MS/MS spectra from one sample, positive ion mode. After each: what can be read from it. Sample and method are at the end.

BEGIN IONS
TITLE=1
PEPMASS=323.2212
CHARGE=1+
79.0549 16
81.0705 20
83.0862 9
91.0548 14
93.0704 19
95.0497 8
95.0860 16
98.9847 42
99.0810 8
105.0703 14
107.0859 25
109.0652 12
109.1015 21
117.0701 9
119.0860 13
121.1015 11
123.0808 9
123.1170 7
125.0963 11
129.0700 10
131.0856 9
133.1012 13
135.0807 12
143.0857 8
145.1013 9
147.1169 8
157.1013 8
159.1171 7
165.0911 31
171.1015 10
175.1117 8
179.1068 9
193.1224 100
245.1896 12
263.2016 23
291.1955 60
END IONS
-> C19H31O4+; most likely C19H30O4 as [M+H]+. No structure assigned. Observed at 10.7 min.
Peak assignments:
79.0549: C6H7+
81.0705: C6H9+
83.0862: C6H11+
91.0548: C7H7+
93.0704: C7H9+
95.0497: C6H7O+
95.0860: C7H11+
99.0810: C6H11O+
105.0703: C8H9+
107.0859: C8H11+
109.0652: C7H9O+
109.1015: C8H13+
117.0701: C9H9+
119.0860: C9H11+
121.1015: C9H13+
123.0808: C8H11O+
123.1170: C9H15+
125.0963: C8H13O+ (loss of C11H18O3)
129.0700: C10H9+ (loss of C9H22O4)
131.0856: C10H11+ (loss of C9H20O4)
135.0807: C9H11O+ (loss of C10H20O3)
143.0857: C11H11+ (loss of C8H20O4)
147.1169: C11H15+ (loss of C8H16O4)
157.1013: C12H13+ (loss of C7H18O4)
159.1171: C12H15+ (loss of C7H16O4)
165.0911: C10H13O2+ (loss of C9H18O2)
171.1015: C9H15O3+ (loss of C10H16O)
175.1117: C12H15O+ (loss of C7H16O3)
179.1068: C11H15O2+ (loss of C8H16O2)
193.1224: C12H17O2+ (loss of C7H14O2)
245.1896: C17H25O+ (loss of C2H6O3)
263.2016: C17H27O2+ (loss of C2H4O2)
291.1955: C18H27O3+ (loss of CH4O)

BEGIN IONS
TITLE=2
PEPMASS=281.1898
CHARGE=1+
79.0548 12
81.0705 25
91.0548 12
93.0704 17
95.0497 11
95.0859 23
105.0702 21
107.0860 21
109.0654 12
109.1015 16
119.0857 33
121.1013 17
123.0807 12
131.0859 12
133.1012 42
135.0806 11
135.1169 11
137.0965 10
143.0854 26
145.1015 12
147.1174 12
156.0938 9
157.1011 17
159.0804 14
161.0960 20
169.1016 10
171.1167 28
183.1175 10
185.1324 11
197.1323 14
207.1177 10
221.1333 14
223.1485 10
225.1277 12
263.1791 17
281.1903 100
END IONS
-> Composition C20H25O+; not identified further. Observed at 10.7 min.
Peak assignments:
79.0548: C6H7+
81.0705: C6H9+
91.0548: C7H7+ (loss of C13H18O)
93.0704: C7H9+ (loss of C13H16O)
95.0497: C6H7O+ (loss of C14H18)
95.0859: C7H11+ (loss of C13H14O)
105.0702: C8H9+ (loss of C12H16O)
107.0860: C8H11+ (loss of C12H14O)
109.0654: C7H9O+ (loss of C13H16)
109.1015: C8H13+ (loss of C12H12O)
119.0857: C9H11+ (loss of C11H14O)
121.1013: C9H13+ (loss of C11H12O)
123.0807: C8H11O+ (loss of C12H14)
131.0859: C10H11+ (loss of C10H14O)
135.0806: C9H11O+ (loss of C11H14)
135.1169: C10H15+ (loss of C10H10O)
137.0965: C9H13O+ (loss of C11H12)
143.0854: C11H11+ (loss of C9H14O)
147.1174: C11H15+ (loss of C9H10O)
156.0938: C12H12+•
157.1011: C12H13+ (loss of C8H12O)
159.0804: C11H11O+ (loss of C9H14)
161.0960: C11H13O+ (loss of C9H12)
169.1016: C13H13+ (loss of C7H12O)
171.1167: C13H15+ (loss of C7H10O)
183.1175: C14H15+ (loss of C6H10O)
185.1324: C14H17+ (loss of C6H8O)
197.1323: C15H17+ (loss of C5H8O)
207.1177: C16H15+ (loss of C4H10O)
221.1333: C17H17+ (loss of C3H8O)
223.1485: C17H19+ (loss of C3H6O)
225.1277: C16H17O+ (loss of C4H8)
263.1791: C20H23+ (loss of H2O)
281.1903: precursor

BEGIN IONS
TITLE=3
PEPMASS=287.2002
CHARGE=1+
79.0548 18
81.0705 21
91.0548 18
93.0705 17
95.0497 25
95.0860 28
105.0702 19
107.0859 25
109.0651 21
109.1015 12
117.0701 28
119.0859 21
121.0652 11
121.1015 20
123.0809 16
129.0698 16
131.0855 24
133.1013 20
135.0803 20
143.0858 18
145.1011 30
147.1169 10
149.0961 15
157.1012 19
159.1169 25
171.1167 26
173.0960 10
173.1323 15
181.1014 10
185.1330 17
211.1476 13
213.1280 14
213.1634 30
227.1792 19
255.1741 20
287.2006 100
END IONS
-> Composition C19H27O2+; not identified further. Observed at 10.7 min.
Peak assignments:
79.0548: C6H7+
81.0705: C6H9+
91.0548: C7H7+ (loss of C12H20O2)
93.0705: C7H9+ (loss of C12H18O2)
95.0497: C6H7O+ (loss of C13H20O)
95.0860: C7H11+ (loss of C12H16O2)
105.0702: C8H9+ (loss of C11H18O2)
107.0859: C8H11+ (loss of C11H16O2)
109.0651: C7H9O+ (loss of C12H18O)
109.1015: C8H13+ (loss of C11H14O2)
117.0701: C9H9+ (loss of C10H18O2)
119.0859: C9H11+ (loss of C10H16O2)
121.0652: C8H9O+ (loss of C11H18O)
121.1015: C9H13+ (loss of C10H14O2)
123.0809: C8H11O+ (loss of C11H16O)
129.0698: C10H9+ (loss of C9H18O2)
131.0855: C10H11+ (loss of C9H16O2)
135.0803: C9H11O+ (loss of C10H16O)
143.0858: C11H11+ (loss of C8H16O2)
147.1169: C11H15+ (loss of C8H12O2)
149.0961: C10H13O+ (loss of C9H14O)
157.1012: C12H13+ (loss of C7H14O2)
159.1169: C12H15+ (loss of C7H12O2)
171.1167: C13H15+ (loss of C6H12O2)
173.0960: C12H13O+ (loss of C7H14O)
173.1323: C13H17+ (loss of C6H10O2)
185.1330: C14H17+ (loss of C5H10O2)
211.1476: C16H19+ (loss of C3H8O2)
213.1280: C15H17O+ (loss of C4H10O)
213.1634: C16H21+ (loss of C3H6O2)
227.1792: C17H23+ (loss of C2H4O2)
255.1741: C18H23O+ (loss of CH4O)
287.2006: precursor

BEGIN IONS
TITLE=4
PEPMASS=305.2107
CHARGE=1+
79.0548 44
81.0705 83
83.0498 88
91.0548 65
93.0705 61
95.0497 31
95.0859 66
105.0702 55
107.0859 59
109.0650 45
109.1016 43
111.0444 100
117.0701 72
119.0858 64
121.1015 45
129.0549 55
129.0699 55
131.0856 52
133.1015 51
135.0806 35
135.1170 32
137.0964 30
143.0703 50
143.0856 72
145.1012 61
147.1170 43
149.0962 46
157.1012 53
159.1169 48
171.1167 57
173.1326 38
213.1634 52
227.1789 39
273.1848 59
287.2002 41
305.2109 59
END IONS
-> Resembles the [M+H]+ spectrum of Norethandrolone (CCC1(O)CCC2C3CCC4=CC(=O)CCC4C3CCC21C, m/z 303.2319); the precursor differs by +O -CH2. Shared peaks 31, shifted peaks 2. Likely C19H28O3, observed as [M+H]+. The formula is firmer than the structure. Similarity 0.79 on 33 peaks. Observed at 10.8 min.
Peak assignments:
79.0548: C6H7+
81.0705: C6H9+
83.0498: C5H7O+
91.0548: C7H7+
93.0705: C7H9+
95.0497: C6H7O+
95.0859: C7H11+
105.0702: C8H9+
107.0859: C8H11+ (loss of C11H18O3)
109.0650: C7H9O+ (loss of C12H20O2)
109.1016: C8H13+ (loss of C11H16O3)
111.0444: C6H7O2+ (loss of C13H22O)
117.0701: C9H9+ (loss of C10H20O3)
119.0858: C9H11+ (loss of C10H18O3)
121.1015: C9H13+ (loss of C10H16O3)
129.0699: C10H9+ (loss of C9H20O3)
131.0856: C10H11+ (loss of C9H18O3)
135.0806: C9H11O+ (loss of C10H18O2)
135.1170: C10H15+ (loss of C9H14O3)
137.0964: C9H13O+ (loss of C10H16O2)
143.0856: C11H11+ (loss of C8H18O3)
147.1170: C11H15+ (loss of C8H14O3)
149.0962: C10H13O+ (loss of C9H16O2)
157.1012: C12H13+ (loss of C7H16O3)
159.1169: C12H15+ (loss of C7H14O3)
171.1167: C13H15+ (loss of C6H14O3)
173.1326: C13H17+ (loss of C6H12O3)
213.1634: C16H21+ (loss of C3H8O3)
227.1789: C17H23+ (loss of C2H6O3)
305.2109: precursor

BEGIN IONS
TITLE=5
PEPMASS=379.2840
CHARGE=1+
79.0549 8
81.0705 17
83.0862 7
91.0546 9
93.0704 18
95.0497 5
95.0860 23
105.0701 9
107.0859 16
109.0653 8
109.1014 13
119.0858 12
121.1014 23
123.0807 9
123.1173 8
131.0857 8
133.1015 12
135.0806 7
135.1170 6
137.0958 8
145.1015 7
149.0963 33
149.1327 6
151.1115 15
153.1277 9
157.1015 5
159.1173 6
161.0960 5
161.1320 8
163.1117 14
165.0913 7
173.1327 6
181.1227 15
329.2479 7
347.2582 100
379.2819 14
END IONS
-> Composition C23H39O4+; not identified further. Observed at 10.9 min.
Peak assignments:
79.0549: C6H7+
81.0705: C6H9+
83.0862: C6H11+
91.0546: C7H7+
93.0704: C7H9+
95.0497: C6H7O+
95.0860: C7H11+
105.0701: C8H9+
107.0859: C8H11+
109.0653: C7H9O+
109.1014: C8H13+
119.0858: C9H11+
121.1014: C9H13+
123.0807: C8H11O+
123.1173: C9H15+
131.0857: C10H11+
135.0806: C9H11O+
135.1170: C10H15+
137.0958: C9H13O+
149.0963: C10H13O+
149.1327: C11H17+
151.1115: C10H15O+
153.1277: C10H17O+
157.1015: C12H13+
159.1173: C12H15+
161.0960: C11H13O+
161.1320: C12H17+
163.1117: C11H15O+
165.0913: C10H13O2+
173.1327: C13H17+
181.1227: C11H17O2+ (loss of C12H22O2)
329.2479: C22H33O2+ (loss of CH6O2)
347.2582: C22H35O3+ (loss of CH4O)
379.2819: precursor

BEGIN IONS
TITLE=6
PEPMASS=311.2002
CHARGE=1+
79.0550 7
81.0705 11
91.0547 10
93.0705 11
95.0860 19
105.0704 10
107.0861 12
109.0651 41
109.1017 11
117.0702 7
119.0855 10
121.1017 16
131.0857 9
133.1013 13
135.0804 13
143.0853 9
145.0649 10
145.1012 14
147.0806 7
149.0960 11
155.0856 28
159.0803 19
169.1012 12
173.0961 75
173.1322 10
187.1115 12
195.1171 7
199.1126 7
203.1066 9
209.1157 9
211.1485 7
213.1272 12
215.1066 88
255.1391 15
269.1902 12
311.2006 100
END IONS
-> Composition C21H27O2+; not identified further. Observed at 10.9 min.
Peak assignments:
79.0550: C6H7+
81.0705: C6H9+
91.0547: C7H7+
93.0705: C7H9+
95.0860: C7H11+
105.0704: C8H9+
107.0861: C8H11+
109.0651: C7H9O+
109.1017: C8H13+
117.0702: C9H9+ (loss of C12H18O2)
119.0855: C9H11+ (loss of C12H16O2)
121.1017: C9H13+ (loss of C12H14O2)
131.0857: C10H11+ (loss of C11H16O2)
135.0804: C9H11O+ (loss of C12H16O)
143.0853: C11H11+ (loss of C10H16O2)
145.0649: C10H9O+ (loss of C11H18O)
149.0960: C10H13O+ (loss of C11H14O)
155.0856: C12H11+ (loss of C9H16O2)
159.0803: C11H11O+ (loss of C10H16O)
169.1012: C13H13+ (loss of C8H14O2)
173.0961: C12H13O+ (loss of C9H14O)
173.1322: C13H17+ (loss of C8H10O2)
187.1115: C13H15O+ (loss of C8H12O)
195.1171: C15H15+ (loss of C6H12O2)
199.1126: C14H15O+ (loss of C7H12O)
203.1066: C13H15O2+ (loss of C8H12)
211.1485: C16H19+ (loss of C5H8O2)
213.1272: C15H17O+ (loss of C6H10O)
215.1066: C14H15O2+ (loss of C7H12)
255.1391: C17H19O2+ (loss of C4H8)
269.1902: C19H25O+ (loss of C2H2O)
311.2006: precursor

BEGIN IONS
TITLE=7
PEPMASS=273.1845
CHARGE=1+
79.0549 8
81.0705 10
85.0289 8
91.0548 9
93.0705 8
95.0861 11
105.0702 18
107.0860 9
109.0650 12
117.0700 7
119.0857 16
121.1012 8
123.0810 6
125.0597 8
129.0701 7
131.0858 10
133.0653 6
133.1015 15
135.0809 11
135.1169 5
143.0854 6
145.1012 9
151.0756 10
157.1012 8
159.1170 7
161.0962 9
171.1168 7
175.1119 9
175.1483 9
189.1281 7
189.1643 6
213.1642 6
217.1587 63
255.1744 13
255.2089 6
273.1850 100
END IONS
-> Composition C18H25O2+; not identified further. Observed at 10.9 min.
Peak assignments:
79.0549: C6H7+ (loss of C12H18O2)
81.0705: C6H9+ (loss of C12H16O2)
85.0289: C4H5O2+ (loss of C14H20)
91.0548: C7H7+ (loss of C11H18O2)
93.0705: C7H9+ (loss of C11H16O2)
95.0861: C7H11+ (loss of C11H14O2)
105.0702: C8H9+ (loss of C10H16O2)
107.0860: C8H11+ (loss of C10H14O2)
109.0650: C7H9O+ (loss of C11H16O)
117.0700: C9H9+ (loss of C9H16O2)
119.0857: C9H11+ (loss of C9H14O2)
121.1012: C9H13+ (loss of C9H12O2)
123.0810: C8H11O+ (loss of C10H14O)
125.0597: C7H9O2+ (loss of C11H16)
129.0701: C10H9+ (loss of C8H16O2)
131.0858: C10H11+ (loss of C8H14O2)
133.0653: C9H9O+ (loss of C9H16O)
135.0809: C9H11O+ (loss of C9H14O)
135.1169: C10H15+ (loss of C8H10O2)
143.0854: C11H11+ (loss of C7H14O2)
151.0756: C9H11O2+ (loss of C9H14)
157.1012: C12H13+ (loss of C6H12O2)
159.1170: C12H15+ (loss of C6H10O2)
161.0962: C11H13O+ (loss of C7H12O)
171.1168: C13H15+ (loss of C5H10O2)
175.1119: C12H15O+ (loss of C6H10O)
175.1483: C13H19+ (loss of C5H6O2)
189.1281: C13H17O+ (loss of C5H8O)
189.1643: C14H21+ (loss of C4H4O2)
213.1642: C16H21+ (loss of C2H4O2)
217.1587: C15H21O+ (loss of C3H4O)
255.1744: C18H23O+ (loss of H2O)
273.1850: precursor

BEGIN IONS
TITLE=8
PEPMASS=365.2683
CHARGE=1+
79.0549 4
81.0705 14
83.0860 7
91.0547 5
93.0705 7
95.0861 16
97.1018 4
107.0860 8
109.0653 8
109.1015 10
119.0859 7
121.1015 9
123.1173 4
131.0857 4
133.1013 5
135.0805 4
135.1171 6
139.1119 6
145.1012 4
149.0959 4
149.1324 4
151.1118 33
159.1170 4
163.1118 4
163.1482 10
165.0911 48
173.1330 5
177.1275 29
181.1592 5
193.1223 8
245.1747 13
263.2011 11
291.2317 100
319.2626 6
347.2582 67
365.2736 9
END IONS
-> C22H37O4+; most likely C22H36O4 as [M+H]+. No structure assigned. Observed at 11.0 min.
Peak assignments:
79.0549: C6H7+
81.0705: C6H9+
83.0860: C6H11+
91.0547: C7H7+
93.0705: C7H9+
95.0861: C7H11+
97.1018: C7H13+
107.0860: C8H11+
109.0653: C7H9O+
109.1015: C8H13+
119.0859: C9H11+
121.1015: C9H13+
123.1173: C9H15+
131.0857: C10H11+
135.1171: C10H15+
139.1119: C9H15O+
151.1118: C10H15O+
163.1482: C12H19+
165.0911: C10H13O2+
173.1330: C13H17+ (loss of C9H20O4)
177.1275: C12H17O+ (loss of C10H20O3)
181.1592: C12H21O+ (loss of C10H16O3)
193.1223: C12H17O2+ (loss of C10H20O2)
245.1747: C13H25O4+ (loss of C9H12)
263.2011: C17H27O2+ (loss of C5H10O2)
291.2317: C19H31O2+ (loss of C3H6O2)
319.2626: C21H35O2+ (loss of CH2O2)
347.2582: C22H35O3+ (loss of H2O)

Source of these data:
Source given for the study: environmental samples
Instrument: Q Exactive
This injection: material: seawater dissolved organic matter; method: IODA acquisition, positive mode
Data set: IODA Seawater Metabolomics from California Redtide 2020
